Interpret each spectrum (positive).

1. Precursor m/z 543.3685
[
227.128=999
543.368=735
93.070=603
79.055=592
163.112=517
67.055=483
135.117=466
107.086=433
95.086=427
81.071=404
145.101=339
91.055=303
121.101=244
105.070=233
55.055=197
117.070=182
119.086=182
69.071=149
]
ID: Ion formula C33H51O6+; adduct and structure open. Estimated probability 0.94. CE 27.5.
Peak assignments: 55.055: C4H7+ | 67.055: C5H7+ | 69.071: C5H9+ | 79.055: C6H7+ | 81.071: C6H9+ | 91.055: C7H7+ | 93.070: C7H9+ | 95.086: C7H11+ | 105.070: C8H9+ | 107.086: C8H11+ | 117.070: C9H9+ | 119.086: C9H11+ | 121.101: C9H13+ | 135.117: C10H15+ | 145.101: C11H13+ | 163.112: C11H15O+ | 227.128: C12H19O4+ | 543.368: precursor

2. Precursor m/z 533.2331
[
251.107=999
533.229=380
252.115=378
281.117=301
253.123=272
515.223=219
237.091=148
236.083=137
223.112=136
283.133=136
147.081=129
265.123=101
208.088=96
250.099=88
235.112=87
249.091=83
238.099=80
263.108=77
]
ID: Level 4: C35H33O5+. CE 27.5.
Peak assignments: 147.081: C10H11O+ | 223.112: C16H15O+ | 235.112: C17H15O+ | 236.083: C16H12O2+• | 237.091: C16H13O2+ | 249.091: C17H13O2+ | 251.107: C17H15O2+ | 252.115: C17H16O2+• | 253.123: C17H17O2+ | 263.108: C18H15O2+ | 265.123: C18H17O2+ | 281.117: C18H17O3+ | 283.133: C18H19O3+ | 515.223: C35H31O4+ | 533.229: precursor

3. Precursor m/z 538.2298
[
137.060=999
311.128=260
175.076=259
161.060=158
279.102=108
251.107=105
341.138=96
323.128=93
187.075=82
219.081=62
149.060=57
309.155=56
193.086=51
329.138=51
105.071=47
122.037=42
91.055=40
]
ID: [M+NH4]+ of C26H32O11. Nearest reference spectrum Dehydrodiconiferyl alcohol 4-O-beta-D-glucopyranoside, COc1cc(C2Oc3c(OC)cc(C=CCO)cc3C2CO)ccc1OC1OC(CO)C(O)C(O)C1O; the fit is partial, so an isomer is as likely. CE 27.5.
Peak assignments: 137.060: C8H9O2+ | 149.060: C9H9O2+ | 161.060: C10H9O2+ | 175.076: C11H11O2+ | 187.075: C12H11O2+ | 193.086: C11H13O3+ | 219.081: C16H11O+ | 251.107: C17H15O2+ | 279.102: C18H15O3+ | 311.128: C19H19O4+ | 341.138: C20H21O5+

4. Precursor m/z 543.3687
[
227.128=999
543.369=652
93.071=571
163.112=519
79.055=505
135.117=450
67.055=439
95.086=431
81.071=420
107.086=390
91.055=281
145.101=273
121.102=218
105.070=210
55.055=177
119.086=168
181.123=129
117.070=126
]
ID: Ion formula C33H51O6+; adduct and structure open. Estimated probability 0.94. CE 27.5.
Peak assignments: 55.055: C4H7+ | 67.055: C5H7+ | 79.055: C6H7+ | 81.071: C6H9+ | 91.055: C7H7+ | 93.071: C7H9+ | 95.086: C7H11+ | 105.070: C8H9+ | 107.086: C8H11+ | 117.070: C9H9+ | 119.086: C9H11+ | 121.102: C9H13+ | 135.117: C10H15+ | 145.101: C11H13+ | 163.112: C11H15O+ | 181.123: C11H17O2+ | 227.128: C12H19O4+ | 543.369: precursor

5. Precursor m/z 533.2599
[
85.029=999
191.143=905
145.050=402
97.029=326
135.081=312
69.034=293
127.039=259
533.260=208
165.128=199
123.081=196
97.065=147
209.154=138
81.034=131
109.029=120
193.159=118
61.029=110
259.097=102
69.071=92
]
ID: Ion formula C25H41O12+; adduct and structure open. Estimated probability 0.98. CE 27.5.
Peak assignments: 61.029: C2H5O2+ | 69.034: C4H5O+ | 69.071: C5H9+ | 81.034: C5H5O+ | 85.029: C4H5O2+ | 97.029: C5H5O2+ | 97.065: C6H9O+ | 109.029: C6H5O2+ | 123.081: C8H11O+ | 127.039: C6H7O3+ | 135.081: C9H11O+ | 145.050: C6H9O4+ | 165.128: C11H17O+ | 191.143: C13H19O+ | 193.159: C13H21O+ | 209.154: C13H21O2+ | 259.097: C15H15O4+ | 533.260: precursor

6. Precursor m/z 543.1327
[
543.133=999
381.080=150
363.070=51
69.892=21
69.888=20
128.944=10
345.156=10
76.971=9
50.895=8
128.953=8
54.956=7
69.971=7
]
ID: Ion formula C21H28NaO15+; adduct and structure open. Estimated probability 0.92. CE 27.5.
Peak assignments: 345.156: C16H25O8+ | 363.070: C15H16NaO9+ | 381.080: C15H18NaO10+ | 543.133: precursor

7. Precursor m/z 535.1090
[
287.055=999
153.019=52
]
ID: Ion formula C24H23O14+; adduct and structure open. Estimated probability 1.00. CE 27.5.
Peak assignments: 153.019: C7H5O4+ | 287.055: C15H11O6+

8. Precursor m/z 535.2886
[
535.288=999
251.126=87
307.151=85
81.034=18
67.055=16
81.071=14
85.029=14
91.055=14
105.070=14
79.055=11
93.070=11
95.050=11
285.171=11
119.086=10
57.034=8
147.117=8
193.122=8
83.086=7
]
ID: Ion C27H44NaO9+, likely [M+Na]+ of C27H44O9; structure open. Estimated probability 0.97. CE 27.5.
Peak assignments: 57.034: C3H5O+ | 67.055: C5H7+ | 79.055: C6H7+ | 81.034: C5H5O+ | 81.071: C6H9+ | 83.086: C6H11+ | 85.029: C4H5O2+ | 91.055: C7H7+ | 93.070: C7H9+ | 95.050: C6H7O+ | 105.070: C8H9+ | 119.086: C9H11+ | 147.117: C11H15+ | 193.122: C12H17O2+ | 251.126: C12H20NaO4+ | 285.171: C15H25O5+ | 307.151: C15H24NaO5+ | 535.288: precursor

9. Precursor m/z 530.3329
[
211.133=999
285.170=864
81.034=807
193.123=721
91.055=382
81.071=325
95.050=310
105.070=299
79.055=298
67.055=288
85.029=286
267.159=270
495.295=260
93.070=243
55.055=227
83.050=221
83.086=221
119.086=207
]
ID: Ion C27H48NO9+, likely [M+NH4]+ of C27H44O9; structure open. Estimated probability 0.97. CE 27.5.
Peak assignments: 55.055: C4H7+ | 67.055: C5H7+ | 79.055: C6H7+ | 81.034: C5H5O+ | 81.071: C6H9+ | 83.050: C5H7O+ | 83.086: C6H11+ | 85.029: C4H5O2+ | 91.055: C7H7+ | 93.070: C7H9+ | 95.050: C6H7O+ | 105.070: C8H9+ | 119.086: C9H11+ | 193.123: C12H17O2+ | 211.133: C12H19O3+ | 267.159: C15H23O4+ | 285.170: C15H25O5+ | 495.295: C27H43O8+

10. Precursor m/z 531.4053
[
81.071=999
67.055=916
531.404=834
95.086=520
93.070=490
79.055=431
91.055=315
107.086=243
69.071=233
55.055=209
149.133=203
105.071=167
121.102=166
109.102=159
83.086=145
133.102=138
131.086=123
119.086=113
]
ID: Ion formula C33H55O5+; adduct and structure open. Estimated probability 0.99. CE 27.5.
Peak assignments: 55.055: C4H7+ | 67.055: C5H7+ | 69.071: C5H9+ | 79.055: C6H7+ | 81.071: C6H9+ | 83.086: C6H11+ | 91.055: C7H7+ | 93.070: C7H9+ | 95.086: C7H11+ | 105.071: C8H9+ | 107.086: C8H11+ | 109.102: C8H13+ | 119.086: C9H11+ | 121.102: C9H13+ | 131.086: C10H11+ | 133.102: C10H13+ | 149.133: C11H17+ | 531.404: precursor

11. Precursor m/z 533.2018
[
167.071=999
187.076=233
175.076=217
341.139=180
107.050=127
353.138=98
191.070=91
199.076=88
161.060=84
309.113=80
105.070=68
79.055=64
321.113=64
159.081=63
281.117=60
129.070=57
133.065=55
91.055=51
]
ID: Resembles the [M+H-H2O]+ spectrum of Dehydrodiconiferyl alcohol 4-O-beta-D-glucopyranoside (COc1cc(C2Oc3c(OC)cc(C=CCO)cc3C2CO)ccc1OC1OC(CO)C(O)C(O)C1O, m/z 503.1912); the precursor differs by +CH2O. That gives C27H33O11+. Treat the relationship as a lead only. CE 27.5.
Peak assignments: 105.070: C8H9+ | 129.070: C10H9+ | 133.065: C9H9O+ | 159.081: C11H11O+ | 161.060: C10H9O2+ | 167.071: C9H11O3+ | 175.076: C11H11O2+ | 187.076: C12H11O2+ | 191.070: C11H11O3+ | 199.076: C13H11O2+ | 281.117: C18H17O3+ | 309.113: C19H17O4+ | 321.113: C20H17O4+ | 341.139: C20H21O5+ | 353.138: C21H21O5+

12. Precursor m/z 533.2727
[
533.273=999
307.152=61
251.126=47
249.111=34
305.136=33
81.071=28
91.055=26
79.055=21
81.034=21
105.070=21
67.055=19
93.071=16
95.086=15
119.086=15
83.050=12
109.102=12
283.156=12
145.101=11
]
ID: Ion C27H42NaO9+, likely [M+Na]+ of C27H42O9; structure open. Estimated probability 0.94. CE 27.5.
Peak assignments: 67.055: C5H7+ | 79.055: C6H7+ | 81.034: C5H5O+ | 81.071: C6H9+ | 83.050: C5H7O+ | 91.055: C7H7+ | 93.071: C7H9+ | 95.086: C7H11+ | 105.070: C8H9+ | 109.102: C8H13+ | 119.086: C9H11+ | 145.101: C11H13+ | 249.111: C12H18NaO4+ | 251.126: C12H20NaO4+ | 305.136: C15H22NaO5+ | 307.152: C15H24NaO5+ | 533.273: precursor

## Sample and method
Species named by the depositors: Juncus setchuensis
Mass spectrometer: Q Exactive
Project: Reference metabolome of Juncus setchuensis, several tissues, redundant spectra removed
